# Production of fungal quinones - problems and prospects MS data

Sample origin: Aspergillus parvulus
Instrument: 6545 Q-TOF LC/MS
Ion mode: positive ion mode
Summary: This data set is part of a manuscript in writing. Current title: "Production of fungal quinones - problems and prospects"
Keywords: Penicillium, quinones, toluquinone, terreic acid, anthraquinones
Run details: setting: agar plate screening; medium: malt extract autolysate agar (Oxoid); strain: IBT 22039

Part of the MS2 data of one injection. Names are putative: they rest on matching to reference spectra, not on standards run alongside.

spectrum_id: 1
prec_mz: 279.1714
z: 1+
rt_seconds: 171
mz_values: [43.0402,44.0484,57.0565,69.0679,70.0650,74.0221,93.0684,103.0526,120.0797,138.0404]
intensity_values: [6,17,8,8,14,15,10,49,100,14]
Ion C15H23N2O3+, likely [M+H]+ of C15H22N2O3; structure open. Likely class: Carboxylic acids and derivatives. Confidence 0.96.
Annotated peaks: m/z 44.0484 C2H6N+; m/z 70.0650 C4H8N+; m/z 74.0221 C2H4NO2+; m/z 93.0684 C7H9+ loss of C8H14N2O3; m/z 103.0526 C8H7+ loss of C7H16N2O3; m/z 120.0797 C8H10N+ loss of C7H13NO3
Candidates for C15H22N2O3 [M+H]+, with the chance of each: H-Ile-Phe, CCC(C)C(N)C(=O)NC(Cc1ccccc1)C(=O)O: 0.16; H-Phe-Leu-OH, CC(C)CC(NC(=O)C(N)Cc1ccccc1)C(=O)O: 0.10; H-Leu-Phe-OH, CC(C)CC(N)C(=O)NC(Cc1ccccc1)C(=O)O: 0.09; not listed: 0.65

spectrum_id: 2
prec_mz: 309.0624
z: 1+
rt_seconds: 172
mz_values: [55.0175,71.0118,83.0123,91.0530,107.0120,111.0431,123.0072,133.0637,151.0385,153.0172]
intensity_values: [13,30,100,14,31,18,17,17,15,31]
Ion C14H13O8+, likely [M+H]+ of C14H12O8; structure open. Confidence 0.94.
Annotated peaks: m/z 55.0175 C3H3O+; m/z 71.0118 C3H3O2+; m/z 83.0123 C4H3O2+; m/z 91.0530 C7H7+; m/z 111.0431 C6H7O2+ loss of C8H6O6; m/z 133.0637 C9H9O+ loss of C5H4O7; m/z 151.0385 C8H7O3+ loss of C6H6O5; m/z 153.0172 C7H5O4+ loss of C7H8O4

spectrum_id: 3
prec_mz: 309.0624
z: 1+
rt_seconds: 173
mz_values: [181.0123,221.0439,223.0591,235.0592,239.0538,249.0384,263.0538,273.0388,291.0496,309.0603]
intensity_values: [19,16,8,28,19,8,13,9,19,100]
Ion formula probably C14H13O8+. Confidence 0.78.
Annotated peaks: m/z 181.0123 C8H5O5+ loss of C6H8O3; m/z 221.0439 C11H9O5+ loss of C3H4O3; m/z 223.0591 C11H11O5+ loss of C3H2O3; m/z 235.0592 C12H11O5+ loss of C2H2O3; m/z 239.0538 C11H11O6+ loss of C3H2O2; m/z 249.0384 C12H9O6+ loss of C2H4O2; m/z 263.0538 C13H11O6+ loss of CH2O2; m/z 273.0388 C14H9O6+ loss of 2 H2O; m/z 291.0496 C14H11O7+ loss of H2O; m/z 309.0603 precursor

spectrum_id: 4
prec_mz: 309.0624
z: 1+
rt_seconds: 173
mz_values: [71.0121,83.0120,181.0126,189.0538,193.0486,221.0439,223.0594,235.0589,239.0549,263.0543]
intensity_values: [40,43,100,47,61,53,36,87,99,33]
Ion formula probably C14H13O8+. Confidence 0.78.
Annotated peaks: m/z 71.0121 C3H3O2+; m/z 83.0120 C4H3O2+; m/z 181.0126 C8H5O5+ loss of C6H8O3; m/z 189.0538 C11H9O3+ loss of C3H4O5; m/z 193.0486 C10H9O4+ loss of C4H4O4; m/z 221.0439 C11H9O5+ loss of C3H4O3; m/z 223.0594 C11H11O5+ loss of C3H2O3; m/z 235.0589 C12H11O5+ loss of C2H2O3; m/z 239.0549 C11H11O6+ loss of C3H2O2; m/z 263.0543 C13H11O6+ loss of CH2O2

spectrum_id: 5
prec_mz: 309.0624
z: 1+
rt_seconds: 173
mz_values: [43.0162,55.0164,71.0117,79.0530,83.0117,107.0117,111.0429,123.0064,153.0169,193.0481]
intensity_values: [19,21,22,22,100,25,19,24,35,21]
Ion C14H13O8+, likely [M+H]+ of C14H12O8; structure open. Confidence 0.92.
Annotated peaks: m/z 71.0117 C3H3O2+; m/z 79.0530 C6H7+; m/z 83.0117 C4H3O2+; m/z 111.0429 C6H7O2+ loss of C8H6O6; m/z 153.0169 C7H5O4+ loss of C7H8O4; m/z 193.0481 C10H9O4+ loss of C4H4O4

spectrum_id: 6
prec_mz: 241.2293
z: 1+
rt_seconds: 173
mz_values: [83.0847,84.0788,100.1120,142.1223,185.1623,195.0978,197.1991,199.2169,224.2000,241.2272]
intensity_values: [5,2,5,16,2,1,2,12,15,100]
Ion C14H29N2O+, likely [M+H]+ of C14H28N2O; structure open. Confidence 0.94.
Annotated peaks: m/z 83.0847 C6H11+ loss of C8H18N2O; m/z 100.1120 C6H14N+ loss of C8H15NO; m/z 142.1223 C8H16NO+ loss of C6H13N; m/z 197.1991 C12H25N2+ loss of C2H4O; m/z 224.2000 C14H26NO+ loss of NH3; m/z 241.2272 precursor

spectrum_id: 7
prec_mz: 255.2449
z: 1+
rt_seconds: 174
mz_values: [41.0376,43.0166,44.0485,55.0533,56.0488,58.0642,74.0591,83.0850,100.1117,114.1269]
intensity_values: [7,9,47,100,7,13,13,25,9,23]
Ion C15H31N2O+, likely [M+H]+ of C15H30N2O; structure open. Confidence 0.96.
Annotated peaks: m/z 41.0376 C3H5+; m/z 43.0166 C2H3O+; m/z 44.0485 C2H6N+; m/z 55.0533 C4H7+; m/z 56.0488 C3H6N+ loss of C12H25NO; m/z 58.0642 C3H8N+ loss of C12H23NO; m/z 74.0591 C3H8NO+ loss of C12H23N; m/z 83.0850 C6H11+ loss of C9H20N2O; m/z 100.1117 C6H14N+ loss of C9H17NO; m/z 114.1269 C7H16N+ loss of C8H15NO

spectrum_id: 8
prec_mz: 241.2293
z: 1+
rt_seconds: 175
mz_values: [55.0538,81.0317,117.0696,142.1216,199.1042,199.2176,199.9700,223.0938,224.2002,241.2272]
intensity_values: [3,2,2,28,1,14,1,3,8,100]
Ion C14H29N2O+, likely [M+H]+ of C14H28N2O; structure open. Confidence 0.91.
Annotated peaks: m/z 55.0538 C4H7+ loss of C10H22N2O; m/z 117.0696 C9H9+ loss of C5H20N2O; m/z 142.1216 C8H16NO+ loss of C6H13N; m/z 224.2002 C14H26NO+ loss of NH3; m/z 241.2272 precursor

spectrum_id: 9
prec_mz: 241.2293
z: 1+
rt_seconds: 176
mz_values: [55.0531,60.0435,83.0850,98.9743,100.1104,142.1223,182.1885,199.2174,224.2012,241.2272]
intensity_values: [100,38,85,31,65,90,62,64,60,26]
Ion C14H29N2O+, likely [M+H]+ of C14H28N2O; structure open. Confidence 0.93.
Annotated peaks: m/z 55.0531 C4H7+ loss of C10H22N2O; m/z 60.0435 C2H6NO+ loss of C12H23N; m/z 83.0850 C6H11+ loss of C8H18N2O; m/z 100.1104 C6H14N+ loss of C8H15NO; m/z 142.1223 C8H16NO+ loss of C6H13N; m/z 182.1885 C12H24N+ loss of C2H5NO; m/z 241.2272 precursor

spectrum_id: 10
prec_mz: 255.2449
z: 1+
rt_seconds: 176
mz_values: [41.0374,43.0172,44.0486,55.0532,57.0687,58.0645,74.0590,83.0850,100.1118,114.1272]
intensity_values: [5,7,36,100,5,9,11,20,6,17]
Ion C15H31N2O+, likely [M+H]+ of C15H30N2O; structure open. Confidence 0.97.
Annotated peaks: m/z 41.0374 C3H5+; m/z 43.0172 C2H3O+; m/z 44.0486 C2H6N+; m/z 55.0532 C4H7+; m/z 57.0687 C4H9+ loss of C11H22N2O; m/z 58.0645 C3H8N+ loss of C12H23NO; m/z 74.0590 C3H8NO+ loss of C12H23N; m/z 83.0850 C6H11+ loss of C9H20N2O; m/z 100.1118 C6H14N+ loss of C9H17NO; m/z 114.1272 C7H16N+ loss of C8H15NO

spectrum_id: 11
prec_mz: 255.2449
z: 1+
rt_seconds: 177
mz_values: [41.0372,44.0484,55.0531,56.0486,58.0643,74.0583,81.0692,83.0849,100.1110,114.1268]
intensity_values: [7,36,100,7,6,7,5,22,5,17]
Ion C15H31N2O+, likely [M+H]+ of C15H30N2O; structure open. Confidence 0.97.
Annotated peaks: m/z 44.0484 C2H6N+; m/z 55.0531 C4H7+; m/z 56.0486 C3H6N+ loss of C12H25NO; m/z 58.0643 C3H8N+ loss of C12H23NO; m/z 81.0692 C6H9+ loss of C9H22N2O; m/z 83.0849 C6H11+ loss of C9H20N2O; m/z 100.1110 C6H14N+ loss of C9H17NO; m/z 114.1268 C7H16N+ loss of C8H15NO

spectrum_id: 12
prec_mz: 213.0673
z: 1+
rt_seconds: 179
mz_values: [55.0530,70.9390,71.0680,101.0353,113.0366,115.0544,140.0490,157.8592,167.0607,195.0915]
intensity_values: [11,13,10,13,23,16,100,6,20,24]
Ion C12H9N2O2+, likely [M+H]+ of C12H8N2O2; structure open. Confidence 0.94.
Annotated peaks: m/z 115.0544 C9H7+ loss of C3H2N2O2; m/z 140.0490 C10H6N+ loss of C2H3NO2
Candidates for C12H8N2O2 [M+H]+, with the chance of each: 9H-pyrido[3,4-b]indole-3-carboxylic acid, O=C(O)c1cc2c(cn1)[nH]c1ccccc12: 0.16; 9H-beta-carboline-3-carboxylic acid, O=C(O)c1cc2c3ccccc3nc-2c[nH]1: 0.06; not listed: 0.78

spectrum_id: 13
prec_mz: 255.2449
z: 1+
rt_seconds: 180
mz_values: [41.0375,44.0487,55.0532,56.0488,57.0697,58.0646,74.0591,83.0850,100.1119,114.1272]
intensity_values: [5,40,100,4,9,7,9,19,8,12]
Ion C15H31N2O+, likely [M+H]+ of C15H30N2O; structure open. Confidence 0.96.
Annotated peaks: m/z 41.0375 C3H5+; m/z 44.0487 C2H6N+; m/z 55.0532 C4H7+; m/z 56.0488 C3H6N+ loss of C12H25NO; m/z 57.0697 C4H9+ loss of C11H22N2O; m/z 58.0646 C3H8N+ loss of C12H23NO; m/z 74.0591 C3H8NO+ loss of C12H23N; m/z 83.0850 C6H11+ loss of C9H20N2O; m/z 100.1119 C6H14N+ loss of C9H17NO; m/z 114.1272 C7H16N+ loss of C8H15NO

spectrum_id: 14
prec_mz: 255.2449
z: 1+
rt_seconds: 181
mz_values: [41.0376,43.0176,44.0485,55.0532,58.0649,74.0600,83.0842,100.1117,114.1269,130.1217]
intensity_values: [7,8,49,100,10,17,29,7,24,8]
Ion C15H31N2O+, likely [M+H]+ of C15H30N2O; structure open. Confidence 0.95.
Annotated peaks: m/z 41.0376 C3H5+; m/z 43.0176 C2H3O+; m/z 44.0485 C2H6N+; m/z 55.0532 C4H7+; m/z 58.0649 C3H8N+ loss of C12H23NO; m/z 74.0600 C3H8NO+ loss of C12H23N; m/z 83.0842 C6H11+ loss of C9H20N2O; m/z 100.1117 C6H14N+ loss of C9H17NO; m/z 114.1269 C7H16N+ loss of C8H15NO; m/z 130.1217 C7H16NO+ loss of C8H15N

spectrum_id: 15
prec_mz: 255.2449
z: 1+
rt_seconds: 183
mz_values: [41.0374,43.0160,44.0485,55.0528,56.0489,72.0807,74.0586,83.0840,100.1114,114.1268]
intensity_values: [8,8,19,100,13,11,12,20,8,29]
Ion C15H31N2O+, likely [M+H]+ of C15H30N2O; structure open. Confidence 0.95.
Annotated peaks: m/z 41.0374 C3H5+; m/z 44.0485 C2H6N+; m/z 55.0528 C4H7+; m/z 56.0489 C3H6N+ loss of C12H25NO; m/z 72.0807 C4H10N+ loss of C11H21NO; m/z 74.0586 C3H8NO+ loss of C12H23N; m/z 83.0840 C6H11+ loss of C9H20N2O; m/z 100.1114 C6H14N+ loss of C9H17NO; m/z 114.1268 C7H16N+ loss of C8H15NO

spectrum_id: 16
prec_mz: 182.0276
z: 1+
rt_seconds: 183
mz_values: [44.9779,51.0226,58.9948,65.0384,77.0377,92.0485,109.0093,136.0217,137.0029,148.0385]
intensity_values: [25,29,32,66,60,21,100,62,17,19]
Ion C8H8NO2S+, likely [M+H]+ of C8H7NO2S; structure open. Confidence 0.85.
Annotated peaks: m/z 51.0226 C4H3+ loss of C4H5NO2S; m/z 58.9948 C2H3S+ loss of C6H5NO2; m/z 65.0384 C5H5+ loss of C3H3NO2S; m/z 77.0377 C6H5+ loss of C2H3NO2S; m/z 92.0485 C6H6N+ loss of C2H2O2S; m/z 109.0093 C6H5S+ loss of C2H3NO2; m/z 136.0217 C7H6NS+ loss of CH2O2; m/z 148.0385 C8H6NO2+ loss of H2S

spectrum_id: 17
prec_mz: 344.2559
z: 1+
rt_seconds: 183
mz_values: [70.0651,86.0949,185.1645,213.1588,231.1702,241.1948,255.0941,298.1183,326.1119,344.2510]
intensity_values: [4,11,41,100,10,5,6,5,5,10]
Ion C17H34N3O4+, likely [M+H]+ of C17H33N3O4; structure open. Likely class: Polypeptides. Confidence 0.94.
Annotated peaks: m/z 70.0651 C4H8N+; m/z 86.0949 C5H12N+; m/z 185.1645 C10H21N2O+ loss of C7H13NO3; m/z 213.1588 C11H21N2O2+ loss of C6H13NO2; m/z 231.1702 C11H23N2O3+ loss of C6H11NO; m/z 344.2510 precursor

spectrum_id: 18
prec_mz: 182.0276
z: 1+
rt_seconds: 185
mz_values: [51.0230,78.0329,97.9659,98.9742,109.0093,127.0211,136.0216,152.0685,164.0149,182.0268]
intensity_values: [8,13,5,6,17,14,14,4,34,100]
Ion C8H8NO2S+, likely [M+H]+ of C8H7NO2S; structure open. Confidence 0.76.
Annotated peaks: m/z 51.0230 C4H3+ loss of C4H5NO2S; m/z 78.0329 C5H4N+ loss of C3H4O2S; m/z 109.0093 C6H5S+ loss of C2H3NO2; m/z 127.0211 C6H7OS+ loss of C2HNO; m/z 136.0216 C7H6NS+ loss of CH2O2; m/z 164.0149 C8H6NOS+ loss of H2O; m/z 182.0268 precursor
Candidates for C8H7NO2S [M+H]+, with the chance of each: 2,7-dihydroxy-6-methylbenzothiazole, Cc1ccc2nc(O)sc2c1O: 0.19; 1,3-dimethylthieno[3,4-c]pyrrole-4,6-dione, Cc1sc(C)c2c1C(=O)NC2=O: 0.09; not listed: 0.72

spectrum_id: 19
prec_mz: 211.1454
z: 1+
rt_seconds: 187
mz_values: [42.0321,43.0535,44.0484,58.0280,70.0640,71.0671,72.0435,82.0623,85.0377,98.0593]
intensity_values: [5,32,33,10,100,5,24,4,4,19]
[M+H]+ of C11H18N2O2. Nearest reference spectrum Cyclo(proline-leucine), CC(C)CC1NC(=O)C2CCCN2C1=O; the fit is partial, so an isomer is as likely. Compound class: Organic acids and derivatives > Carboxylic acids and derivatives.
Annotated peaks: m/z 43.0535 C3H7+ loss of C8H12N2O2; m/z 44.0484 C2H6N+ loss of C9H13NO2; m/z 58.0280 C2H4NO+ loss of C9H15NO; m/z 70.0640 C4H8N+ loss of C7H11NO2; m/z 72.0435 C3H6NO+ loss of C8H13NO; m/z 98.0593 C5H8NO+ loss of C6H11NO

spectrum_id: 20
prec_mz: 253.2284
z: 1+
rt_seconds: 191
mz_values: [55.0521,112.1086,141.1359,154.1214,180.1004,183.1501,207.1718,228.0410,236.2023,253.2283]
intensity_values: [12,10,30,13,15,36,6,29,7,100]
No annotation.

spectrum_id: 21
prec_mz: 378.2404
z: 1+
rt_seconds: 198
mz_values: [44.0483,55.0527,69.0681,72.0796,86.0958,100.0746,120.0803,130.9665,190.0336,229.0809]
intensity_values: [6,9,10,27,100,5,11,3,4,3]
Ion C20H32N3O4+, likely [M+H]+ of C20H31N3O4; structure open. Likely class: Polypeptides. Confidence 0.96.
Annotated peaks: m/z 44.0483 C2H6N+; m/z 72.0796 C4H10N+; m/z 86.0958 C5H12N+; m/z 100.0746 C5H10NO+; m/z 120.0803 C8H10N+
Candidates for C20H31N3O4 [M+H]+, with the chance of each: Ile-Val-Phe, CCC(C)C(N)C(=O)NC(C(=O)NC(Cc1ccccc1)C(=O)O)C(C)C: 0.25; not listed: 0.75

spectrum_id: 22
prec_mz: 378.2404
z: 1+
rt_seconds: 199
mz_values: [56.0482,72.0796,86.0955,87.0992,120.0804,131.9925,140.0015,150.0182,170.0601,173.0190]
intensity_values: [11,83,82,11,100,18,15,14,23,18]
Ion C20H32N3O4+, likely [M+H]+ of C20H31N3O4; structure open. Likely class: Polypeptides. Confidence 0.94.
Annotated peaks: m/z 56.0482 C3H6N+; m/z 72.0796 C4H10N+; m/z 86.0955 C5H12N+; m/z 120.0804 C8H10N+; m/z 150.0182 C7H4NO3+; m/z 170.0601 C11H8NO+
Candidates for C20H31N3O4 [M+H]+, with the chance of each: Ile-Val-Phe, CCC(C)C(N)C(=O)NC(C(=O)NC(Cc1ccccc1)C(=O)O)C(C)C: 0.25; not listed: 0.75

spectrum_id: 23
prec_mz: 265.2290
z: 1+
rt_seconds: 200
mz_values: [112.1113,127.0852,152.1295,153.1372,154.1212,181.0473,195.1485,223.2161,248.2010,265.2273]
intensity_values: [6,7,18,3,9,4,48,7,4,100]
The ion is C16H29N2O+. Confidence 0.99.
Annotated peaks: m/z 112.1113 C7H14N+ loss of C9H15NO; m/z 127.0852 C6H11N2O+ loss of C10H18; m/z 153.1372 C9H17N2+ loss of C7H12O; m/z 154.1212 C9H16NO+ loss of C7H13N; m/z 195.1485 C11H19N2O+ loss of C5H10; m/z 223.2161 C14H27N2+ loss of C2H2O; m/z 265.2273 precursor

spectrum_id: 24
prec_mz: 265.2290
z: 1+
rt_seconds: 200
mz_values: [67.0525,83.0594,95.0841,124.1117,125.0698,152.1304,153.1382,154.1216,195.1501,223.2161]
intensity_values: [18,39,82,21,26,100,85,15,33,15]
Ion C16H29N2O+, likely [M+H]+ of C16H28N2O; structure open. Confidence 0.72.
Annotated peaks: m/z 83.0594 C4H7N2+ loss of C12H22O; m/z 95.0841 C7H11+ loss of C9H18N2O; m/z 124.1117 C8H14N+ loss of C8H15NO; m/z 125.0698 C6H9N2O+ loss of C10H20; m/z 153.1382 C9H17N2+ loss of C7H12O; m/z 154.1216 C9H16NO+ loss of C7H13N; m/z 223.2161 C14H27N2+ loss of C2H2O

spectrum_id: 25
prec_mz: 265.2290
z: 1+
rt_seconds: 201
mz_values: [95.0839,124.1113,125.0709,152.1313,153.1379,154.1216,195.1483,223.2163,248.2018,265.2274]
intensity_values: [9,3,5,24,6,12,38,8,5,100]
The ion is C16H29N2O+. Confidence 0.99.
Annotated peaks: m/z 95.0839 C7H11+ loss of C9H18N2O; m/z 124.1113 C8H14N+ loss of C8H15NO; m/z 125.0709 C6H9N2O+ loss of C10H20; m/z 153.1379 C9H17N2+ loss of C7H12O; m/z 154.1216 C9H16NO+ loss of C7H13N; m/z 195.1483 C11H19N2O+ loss of C5H10; m/z 223.2163 C14H27N2+ loss of C2H2O; m/z 265.2274 precursor

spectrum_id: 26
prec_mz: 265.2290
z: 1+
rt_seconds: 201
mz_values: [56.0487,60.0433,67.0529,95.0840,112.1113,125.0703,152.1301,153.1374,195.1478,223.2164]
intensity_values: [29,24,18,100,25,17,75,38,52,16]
Ion C16H29N2O+, likely [M+H]+ of C16H28N2O; structure open. Confidence 0.72.
Annotated peaks: m/z 56.0487 C3H6N+; m/z 60.0433 C2H6NO+; m/z 67.0529 C5H7+ loss of C11H22N2O; m/z 95.0840 C7H11+ loss of C9H18N2O; m/z 112.1113 C7H14N+ loss of C9H15NO; m/z 125.0703 C6H9N2O+ loss of C10H20; m/z 153.1374 C9H17N2+ loss of C7H12O; m/z 195.1478 C11H19N2O+ loss of C5H10; m/z 223.2164 C14H27N2+ loss of C2H2O

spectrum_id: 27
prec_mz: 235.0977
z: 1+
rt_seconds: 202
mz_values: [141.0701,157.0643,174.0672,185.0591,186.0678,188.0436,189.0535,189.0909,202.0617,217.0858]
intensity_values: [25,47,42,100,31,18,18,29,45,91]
Ion C13H15O4+, likely [M+H]+ of C13H14O4; structure open. Confidence 0.78.
Annotated peaks: m/z 157.0643 C11H9O+ loss of C2H6O3; m/z 174.0672 C11H10O2+•; m/z 185.0591 C12H9O2+ loss of CH6O2; m/z 189.0535 C11H9O3+ loss of C2H6O; m/z 189.0909 C12H13O2+ loss of CH2O2; m/z 202.0617 C12H10O3+•; m/z 217.0858 C13H13O3+ loss of H2O

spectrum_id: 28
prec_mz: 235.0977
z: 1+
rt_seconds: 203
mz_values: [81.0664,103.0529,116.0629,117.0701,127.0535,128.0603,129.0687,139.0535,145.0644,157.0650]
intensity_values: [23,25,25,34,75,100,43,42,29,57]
Ion C13H15O4+, likely [M+H]+ of C13H14O4; structure open. Confidence 0.91.
Annotated peaks: m/z 103.0529 C8H7+ loss of C5H8O4; m/z 117.0701 C9H9+ loss of C4H6O4; m/z 127.0535 C10H7+ loss of C3H8O4; m/z 128.0603 C10H8+•; m/z 129.0687 C10H9+ loss of C3H6O4; m/z 139.0535 C11H7+ loss of C2H8O4; m/z 145.0644 C10H9O+ loss of C3H6O3

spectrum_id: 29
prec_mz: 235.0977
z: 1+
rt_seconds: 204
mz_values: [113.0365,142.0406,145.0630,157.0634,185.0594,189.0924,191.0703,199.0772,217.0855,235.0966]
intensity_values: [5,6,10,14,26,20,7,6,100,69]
Ion C13H15O4+, likely [M+H]+ of C13H14O4; structure open. Confidence 0.70.
Annotated peaks: m/z 145.0630 C10H9O+ loss of C3H6O3; m/z 157.0634 C11H9O+ loss of C2H6O3; m/z 185.0594 C12H9O2+ loss of CH6O2; m/z 217.0855 C13H13O3+ loss of H2O; m/z 235.0966 precursor

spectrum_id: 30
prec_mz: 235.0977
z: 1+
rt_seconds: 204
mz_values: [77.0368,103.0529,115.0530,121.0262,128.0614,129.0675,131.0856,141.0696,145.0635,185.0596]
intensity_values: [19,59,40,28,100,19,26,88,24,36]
Ion C13H15O4+, likely [M+H]+ of C13H14O4; structure open. Confidence 0.96.
Annotated peaks: m/z 103.0529 C8H7+ loss of C5H8O4; m/z 115.0530 C9H7+ loss of C4H8O4; m/z 128.0614 C10H8+•; m/z 131.0856 C10H11+ loss of C3H4O4; m/z 141.0696 C11H9+ loss of C2H6O4; m/z 145.0635 C10H9O+ loss of C3H6O3; m/z 185.0596 C12H9O2+ loss of CH6O2
